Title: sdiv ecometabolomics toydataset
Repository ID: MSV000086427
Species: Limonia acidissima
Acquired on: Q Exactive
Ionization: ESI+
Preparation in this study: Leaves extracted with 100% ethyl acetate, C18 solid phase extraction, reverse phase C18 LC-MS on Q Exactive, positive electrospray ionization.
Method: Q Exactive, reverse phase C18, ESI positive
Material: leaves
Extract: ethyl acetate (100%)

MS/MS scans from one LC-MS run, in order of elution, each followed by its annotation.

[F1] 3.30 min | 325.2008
s (20-50%): 55.055 [C4H7+]; 83.086 [C6H11+]; 95.049 [C6H7O+]; 95.086 [C7H11+]; 97.102 [C7H13+]; 105.070 [C8H9+]; 107.049 [C7H7O+]; 107.086 [C8H11+]; 109.101 [C8H13+]; 117.070 [C9H9+]; 121.065 [C8H9O+]; 131.085 [C10H11+]; 135.081 [C9H11O+]; 217.160; 307.190 [C18H27O4+ loss of H2O]; 325.201 [precursor]. vs (>50%): 57.034 [C3H5O+]; 67.055 [C5H7+]; 79.055 [C6H7+]; 81.071 [C6H9+]; 91.055 [C7H7+]; 93.070 [C7H9+]; 109.065 [C7H9O+]; 119.086 [C9H11+]; 137.096 [C9H13O+]; 273.184; 289.179; 291.195.
Result: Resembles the [M+H-H2O]+ spectrum of FA 18:3;O2 (m/z 293.2111); the precursor differs by +O2. Ion formula C18H29O5+. Treat the relationship as a lead only.

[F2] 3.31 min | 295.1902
w (<5%): 161.096 [C11H13O+]. m (5-20%): 81.071 [C6H9+]; 95.086 [C7H11+]; 109.065 [C7H9O+]; 111.044 [C6H7O2+]; 203.180 [C15H23+ loss of C2H4O4]; 231.174 [C16H23O+ loss of CH2O2 + H2O]; 249.185 [C16H25O2+ loss of CH2O2]; 277.213; 295.190 [precursor]. vs (>50%): 137.060 [C8H9O2+]; 277.180 [C17H25O3+ loss of H2O].
Result: Likely formula C17H26O4 ([M+H]+, ion C17H27O4+).

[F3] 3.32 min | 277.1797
w (<5%): 67.055 [C5H7+]; 95.086 [C7H11+]; 107.086 [C8H11+]; 147.117 [C11H15+]; 161.096 [C11H13O+]; 203.179 [C15H23+ loss of C2H2O3]; 231.175 [C16H23O+ loss of CH2O2]; 249.185 [C16H25O2+ loss of CO]. m (5-20%): 81.071 [C6H9+]; 109.065 [C7H9O+]; 111.044 [C6H7O2+]; 277.180 [precursor]. vs (>50%): 137.060 [C8H9O2+].
Result: The ion is C17H25O3+.

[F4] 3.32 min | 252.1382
m (5-20%): 103.055 [C8H7+]. s (20-50%): 105.070 [C8H9+]; 252.138 [precursor]. vs (>50%): 131.049 [C9H7O+].
Result: The ion is C17H18NO+. Class: Cinnamic acids and derivatives.

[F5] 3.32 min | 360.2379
m (5-20%): 69.034 [C4H5O+]; 71.050 [C4H7O+]; 109.101 [C8H13+]; 121.065 [C8H9O+]; 131.086 [C10H11+]; 139.112 [C9H15O+]; 145.101 [C11H13+]. s (20-50%): 55.055 [C4H7+]; 69.071 [C5H9+]; 81.034 [C5H5O+]; 83.050 [C5H7O+]; 83.086 [C6H11+]; 95.049 [C6H7O+]; 97.065 [C6H9O+]; 105.070 [C8H9+]; 107.086 [C8H11+]; 117.070 [C9H9+]; 119.086 [C9H11+]; 121.101 [C9H13+]; 125.096 [C8H13O+]; 167.107 [C10H15O2+]. vs (>50%): 57.034 [C3H5O+]; 67.055 [C5H7+]; 79.055 [C6H7+]; 81.071 [C6H9+]; 91.055 [C7H7+]; 93.070 [C7H9+]; 95.086 [C7H11+].
Result: Likely formula C18H30O6 ([M+NH4]+, ion C18H34NO6+).

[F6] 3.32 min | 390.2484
m (5-20%): 55.055 [C4H7+]; 69.071 [C5H9+]; 71.050 [C4H7O+]; 83.050 [C5H7O+]; 83.086 [C6H11+]; 95.049 [C6H7O+]; 97.065 [C6H9O+]; 109.065 [C7H9O+]; 131.086 [C10H11+]; 185.117 [C10H17O3+]; 203.034; 204.037; 372.154. s (20-50%): 57.034 [C3H5O+]; 67.055 [C5H7+]; 79.055 [C6H7+]; 81.071 [C6H9+]; 91.055 [C7H7+]; 93.070 [C7H9+]; 95.086 [C7H11+]; 105.070 [C8H9+]; 107.086 [C8H11+]; 109.101 [C8H13+]; 119.086 [C9H11+]; 121.101 [C9H13+]; 133.101 [C10H13+]; 167.106 [C10H15O2+]. vs (>50%): 105.034 [C7H5O+].
Result: Likely formula C19H32O7 ([M+NH4]+, ion C19H36NO7+).

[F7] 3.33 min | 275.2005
w (<5%): 183.118. m (5-20%): 55.055 [C4H7+]; 79.055 [C6H7+]; 83.086 [C6H11+]; 93.070 [C7H9+]; 95.086 [C7H11+]; 107.086 [C8H11+]; 109.101 [C8H13+]; 117.070 [C9H9+]; 121.101 [C9H13+]; 131.085 [C10H11+]; 145.101 [C11H13+]; 157.101 [C12H13+]; 159.117 [C12H15+]; 161.132 [C12H17+]; 171.116 [C13H15+]; 173.133 [C13H17+]; 239.179 [C18H23+ loss of 2 H2O]; 257.190 [C18H25O+ loss of H2O]. s (20-50%): 67.055 [C5H7+]; 69.071 [C5H9+]; 81.071 [C6H9+]; 133.101 [C10H13+]; 147.117 [C11H15+]. vs (>50%): 91.055 [C7H7+]; 105.070 [C8H9+]; 119.086 [C9H11+]; 275.200 [precursor].
Result: The ion is C18H27O2+.

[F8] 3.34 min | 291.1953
m (5-20%): 55.055 [C4H7+]; 57.034 [C3H5O+]; 69.071 [C5H9+]; 95.050 [C6H7O+]; 95.086 [C7H11+]; 105.070 [C8H9+]; 117.070 [C9H9+]; 129.070 [C10H9+]; 133.101 [C10H13+]; 143.085 [C11H11+]; 145.101 [C11H13+]; 147.080 [C10H11O+]; 149.096 [C10H13O+]; 157.101 [C12H13+]; 159.117 [C12H15+]; 161.096 [C11H13O+]. s (20-50%): 67.055 [C5H7+]; 79.055 [C6H7+]; 81.071 [C6H9+]; 91.055 [C7H7+]; 93.070 [C7H9+]; 107.086 [C8H11+]; 109.065 [C7H9O+]; 119.086 [C9H11+]; 131.086 [C10H11+]; 135.081 [C9H11O+]. vs (>50%): 273.185 [C18H25O2+ loss of H2O]; 291.195 [precursor].
Result: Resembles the [M+H-H2O]+ spectrum of FA 18:3;O2 (m/z 293.2111); the precursor differs by -H2. That gives C18H27O3+. The formula is firmer than the structure.

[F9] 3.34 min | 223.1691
w (<5%): 163.149 [C12H19+ loss of C2H4O2]. m (5-20%): 79.055 [C6H7+]; 93.070 [C7H9+]; 107.086 [C8H11+]; 121.101 [C9H13+]; 131.086; 187.148 [C14H19+ loss of 2 H2O]; 223.169 [precursor]. s (20-50%): 67.055 [C5H7+]; 109.102 [C8H13+]. vs (>50%): 81.071 [C6H9+]; 95.086 [C7H11+].
Result: The ion is C14H23O2+.

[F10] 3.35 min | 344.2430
m (5-20%): 81.034 [C5H5O+]; 83.086 [C6H11+]; 109.101 [C8H13+]; 111.081 [C7H11O+]; 147.117 [C11H15+]; 149.096 [C10H13O+]. s (20-50%): 55.055 [C4H7+]; 57.034 [C3H5O+]; 69.071 [C5H9+]; 71.050 [C4H7O+]; 91.055 [C7H7+]; 97.065 [C6H9O+]; 105.070 [C8H9+]; 107.086 [C8H11+]; 119.086 [C9H11+]; 131.085 [C10H11+]; 133.101 [C10H13+]; 139.112 [C9H15O+]; 167.107 [C10H15O2+]; 240.231 [C15H30NO+]. vs (>50%): 67.055 [C5H7+]; 79.055 [C6H7+]; 81.071 [C6H9+]; 83.050 [C5H7O+]; 93.070 [C7H9+]; 95.086 [C7H11+]; 121.101 [C9H13+]; 241.236.
Result: The ion is C18H34NO5+.

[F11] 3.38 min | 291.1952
s (20-50%): 55.055 [C4H7+]; 67.055 [C5H7+]; 69.034 [C4H5O+]; 81.034 [C5H5O+]; 83.086 [C6H11+]; 91.055 [C7H7+]; 95.086 [C7H11+]; 105.070 [C8H9+]; 107.086 [C8H11+]; 109.065 [C7H9O+]; 117.070 [C9H9+]; 121.065 [C8H9O+]; 121.101 [C9H13+]; 135.080 [C9H11O+]; 143.085 [C11H11+]; 145.101 [C11H13+]; 147.080 [C10H11O+]; 149.096 [C10H13O+]; 159.117 [C12H15+]; 161.096 [C11H13O+]. vs (>50%): 69.071 [C5H9+]; 79.055 [C6H7+]; 81.071 [C6H9+]; 93.070 [C7H9+]; 119.086 [C9H11+]; 131.086 [C10H11+]; 273.184 [C18H25O2+ loss of H2O]; 291.195 [precursor].
Result: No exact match. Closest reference: FA 18:3;O2 ([M+H-H2O]+ 293.2111), shifted by -2.0157 (-H2). Ion formula C18H27O3+. The link is tentative.

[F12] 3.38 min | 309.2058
m (5-20%): 97.065 [C6H9O+]; 105.070 [C8H9+]; 109.065 [C7H9O+]; 111.044 [C6H7O2+]; 121.065 [C8H9O+]; 121.101 [C9H13+]; 123.081 [C8H11O+]; 131.085 [C10H11+]; 133.101 [C10H13+]; 135.080 [C9H11O+]; 135.117 [C10H15+]; 145.101 [C11H13+]. s (20-50%): 67.055 [C5H7+]; 69.071 [C5H9+]; 79.055 [C6H7+]; 81.071 [C6H9+]; 91.055 [C7H7+]; 93.070 [C7H9+]; 95.050 [C6H7O+]; 95.086 [C7H11+]; 106.037; 107.086 [C8H11+]; 113.060 [C6H9O2+]; 119.086 [C9H11+]; 241.105; 273.185 [C18H25O2+ loss of 2 H2O]. vs (>50%): 105.034 [C7H5O+]; 291.195 [C18H27O3+ loss of H2O].
Result: The ion is C18H29O4+.

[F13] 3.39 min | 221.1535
m (5-20%): 55.055 [C4H7+]; 67.055 [C5H7+]; 69.034 [C4H5O+]; 69.071 [C5H9+]; 83.050 [C5H7O+]; 97.065 [C6H9O+]; 109.065 [C7H9O+]; 121.101 [C9H13+]; 123.081 [C8H11O+ loss of C6H10O]; 133.101 [C10H13+ loss of C4H8O2]; 137.096 [C9H13O+ loss of C5H8O]; 143.085 [C11H11+ loss of C3H10O2]; 147.117 [C11H15+ loss of C3H6O2]; 159.117 [C12H15+ loss of C2H6O2]; 175.148 [C13H19+ loss of CH2O2]; 185.132 [C14H17+ loss of 2 H2O]; 203.143 [C14H19O+ loss of H2O]. s (20-50%): 79.055 [C6H7+]; 81.070 [C6H9+]; 91.055 [C7H7+]; 95.050 [C6H7O+]; 95.086 [C7H11+]; 105.070 [C8H9+]; 107.086 [C8H11+]; 119.086 [C9H11+]; 161.132 [C12H17+ loss of C2H4O2]. vs (>50%): 93.070 [C7H9+]; 221.153 [precursor].
Result: Level 3: related to the [M+H-H2O]+ ion of Walleminone, C=C1CC(O)C(O)C(C)C(=O)CC2C1CC2(C)C, with -CH2 (-14.0157 Da). Ion formula C14H21O2+. The scaffold is a hypothesis.

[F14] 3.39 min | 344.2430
m (5-20%): 57.034 [C3H5O+]; 83.086 [C6H11+]; 111.081 [C7H11O+]; 117.070 [C9H9+]; 135.117 [C10H15+]. s (20-50%): 55.055 [C4H7+]; 91.055 [C7H7+]; 95.050 [C6H7O+]; 97.065 [C6H9O+]; 105.070 [C8H9+]; 107.086 [C8H11+]; 109.065 [C7H9O+]; 119.086 [C9H11+]; 121.101 [C9H13+]; 131.085 [C10H11+]; 133.102 [C10H13+]; 147.117 [C11H15+]; 159.117 [C12H15+]; 177.127 [C12H17O+]; 195.138 [C12H19O2+]. vs (>50%): 67.055 [C5H7+]; 69.071 [C5H9+]; 71.050 [C4H7O+]; 79.055 [C6H7+]; 81.071 [C6H9+]; 83.050 [C5H7O+]; 93.070 [C7H9+]; 95.086 [C7H11+].
Result: Likely formula C18H30O5 ([M+NH4]+, ion C18H34NO5+).

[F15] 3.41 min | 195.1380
m (5-20%): 55.055 [C4H7+]; 57.034 [C3H5O+]; 69.071 [C5H9+]; 81.034 [C5H5O+]; 83.086 [C6H11+]; 95.050 [C6H7O+]; 97.065 [C6H9O+ loss of C6H10O]; 105.070 [C8H9+ loss of C4H10O2]; 111.081 [C7H11O+ loss of C5H8O]; 117.070 [C9H9+ loss of C3H10O2]; 121.065 [C8H9O+ loss of C4H10O]; 121.101 [C9H13+ loss of C3H6O2]; 131.086 [C10H11+ loss of C2H8O2]; 133.101 [C10H13+ loss of C2H6O2]; 177.127 [C12H17O+ loss of H2O]. s (20-50%): 79.055 [C6H7+]; 83.050 [C5H7O+]; 91.055 [C7H7+]; 95.086 [C7H11+]; 107.086 [C8H11+ loss of C4H8O2]; 135.117 [C10H15+ loss of C2H4O2]; 149.132 [C11H17+ loss of CH2O2]; 159.117 [C12H15+ loss of 2 H2O]; 163.039; 195.138 [precursor]. vs (>50%): 67.055 [C5H7+]; 81.071 [C6H9+]; 93.070 [C7H9+].
Result: The ion is C12H19O2+.

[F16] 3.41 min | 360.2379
m (5-20%): 83.086 [C6H11+]; 121.065 [C8H9O+]. s (20-50%): 55.055 [C4H7+]; 57.034 [C3H5O+]; 69.071 [C5H9+]; 80.063; 81.034 [C5H5O+]; 83.050 [C5H7O+]; 95.050 [C6H7O+]; 95.086 [C7H11+]; 97.065 [C6H9O+]; 107.050 [C7H7O+]; 107.086 [C8H11+]; 109.065 [C7H9O+]; 117.070 [C9H9+]; 121.101 [C9H13+]; 131.085 [C10H11+]; 133.101 [C10H13+]; 145.101 [C11H13+]; 147.117 [C11H15+]; 292.202. vs (>50%): 67.055 [C5H7+]; 79.055 [C6H7+]; 81.071 [C6H9+]; 91.055 [C7H7+]; 93.070 [C7H9+]; 105.070 [C8H9+]; 119.086 [C9H11+].
Result: Likely formula C18H30O6 ([M+NH4]+, ion C18H34NO6+).

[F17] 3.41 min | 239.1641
m (5-20%): 83.086 [C6H11+]; 121.102 [C9H13+]; 123.081 [C8H11O+]; 131.086 [C10H11+]; 135.117 [C10H15+]; 147.117 [C11H15+ loss of C3H8O3]; 159.117 [C12H15+ loss of C2H8O3]; 161.133 [C12H17+ loss of C2H6O3]; 185.133 [C14H17+ loss of 3 H2O]; 203.143 [C14H19O+ loss of 2 H2O]. s (20-50%): 55.055 [C4H7+]; 67.055 [C5H7+]; 69.071 [C5H9+]; 79.055 [C6H7+]; 91.055 [C7H7+]; 95.050 [C6H7O+]; 97.066 [C6H9O+]; 105.070 [C8H9+]; 107.086 [C8H11+]; 109.065 [C7H9O+]; 119.086 [C9H11+]; 133.102 [C10H13+]. vs (>50%): 81.071 [C6H9+]; 83.050 [C5H7O+]; 93.071 [C7H9+]; 95.086 [C7H11+]; 221.154 [C14H21O2+ loss of H2O]; 239.164 [precursor].
Result: The ion is C14H23O3+.

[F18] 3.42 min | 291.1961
m (5-20%): 107.050 [C7H7O+]. s (20-50%): 67.055 [C5H7+]; 69.035 [C4H5O+]; 69.071 [C5H9+]; 79.055 [C6H7+]; 91.055 [C7H7+]; 95.050 [C6H7O+]; 95.086 [C7H11+]; 105.070 [C8H9+]; 107.086 [C8H11+]; 109.066 [C7H9O+]; 117.070 [C9H9+]; 119.086 [C9H11+]; 121.065 [C8H9O+]; 121.102 [C9H13+]; 123.081 [C8H11O+]; 131.086 [C10H11+]; 133.102 [C10H13+]; 135.080 [C9H11O+]; 145.102 [C11H13+]; 147.081 [C10H11O+]; 149.096 [C10H13O+]; 157.102 [C12H13+]; 161.096 [C11H13O+]. vs (>50%): 81.071 [C6H9+]; 93.071 [C7H9+]; 273.185 [C18H25O2+ loss of H2O]; 291.196 [precursor].
Result: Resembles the [M+H-H2O]+ spectrum of FA 18:3;O2 (m/z 293.2111); the precursor differs by -H2. That gives C18H27O3+. The scaffold is a hypothesis. May be an in-source fragment of F12.

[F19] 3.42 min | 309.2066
m (5-20%): 57.034 [C3H5O+]; 67.055 [C5H7+]; 83.086 [C6H11+]; 95.086 [C7H11+]; 97.102 [C7H13+]; 105.071 [C8H9+]; 109.065 [C7H9O+]; 119.086 [C9H11+]; 121.102 [C9H13+]; 123.081 [C8H11O+]; 125.097 [C8H13O+]; 131.086 [C10H11+]; 133.102 [C10H13+]; 135.081 [C9H11O+]; 145.102 [C11H13+]; 235.170 [C15H23O2+ loss of C3H6O2]; 240.102. s (20-50%): 69.071 [C5H9+]; 79.055 [C6H7+]; 81.071 [C6H9+]; 91.055 [C7H7+]; 93.071 [C7H9+]; 107.086 [C8H11+]; 241.105; 273.185 [C18H25O2+ loss of 2 H2O]; 291.196 [C18H27O3+ loss of H2O]. vs (>50%): 105.034 [C7H5O+]; 106.037.
Result: The ion is C18H29O4+.

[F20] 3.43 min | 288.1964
w (<5%): 113.060 [C6H9O2+]. m (5-20%): 57.071 [C4H9+]; 67.055 [C5H7+]; 81.071 [C6H9+]; 83.050 [C5H7O+]; 85.066 [C5H9O+]; 88.076 [C4H10NO+]; 95.086 [C7H11+]; 106.087 [C4H12NO2+]; 122.097 [C8H12N+]; 125.060 [C7H9O2+]; 139.112 [C9H15O+]; 149.097 [C10H13O+]; 167.107 [C10H15O2+]. s (20-50%): 79.055 [C6H7+]; 93.071 [C7H9+]; 105.070 [C8H9+]; 111.045 [C6H7O2+]. vs (>50%): 121.102 [C9H13+]; 288.196 [precursor].
Result: The ion is C18H26NO2+.

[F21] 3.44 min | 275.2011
w (<5%): 135.081 [C9H11O+]; 157.102 [C12H13+]; 171.117 [C13H15+]; 239.179 [C18H23+ loss of 2 H2O]. m (5-20%): 55.055 [C4H7+]; 67.055 [C5H7+]; 69.071 [C5H9+]; 79.055 [C6H7+]; 81.071 [C6H9+]; 93.071 [C7H9+]; 95.086 [C7H11+]; 107.086 [C8H11+]; 109.102 [C8H13+]; 117.070 [C9H9+]; 121.102 [C9H13+]; 131.086 [C10H11+]; 137.096 [C9H13O+]; 145.101 [C11H13+]; 159.117 [C12H15+]; 161.133 [C12H17+]; 173.133 [C13H17+]; 257.190 [C18H25O+ loss of H2O]. s (20-50%): 91.055 [C7H7+]; 105.071 [C8H9+]; 119.086 [C9H11+]; 133.102 [C10H13+]; 147.117 [C11H15+]. vs (>50%): 275.201 [precursor].
Result: The ion is C18H27O2+. Class: Fatty Acyls.

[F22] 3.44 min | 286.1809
w (<5%): 71.050 [C4H7O+]. m (5-20%): 81.071 [C6H9+]; 83.050 [C5H7O+]; 91.055 [C7H7+]; 107.050 [C7H7O+]; 107.086 [C8H11+]; 121.102 [C9H13+]; 149.096 [C10H13O+]. s (20-50%): 79.055 [C6H7+]; 93.071 [C7H9+]; 286.181 [precursor]. vs (>50%): 121.065 [C8H9O+].
Result: The ion is C18H24NO2+.
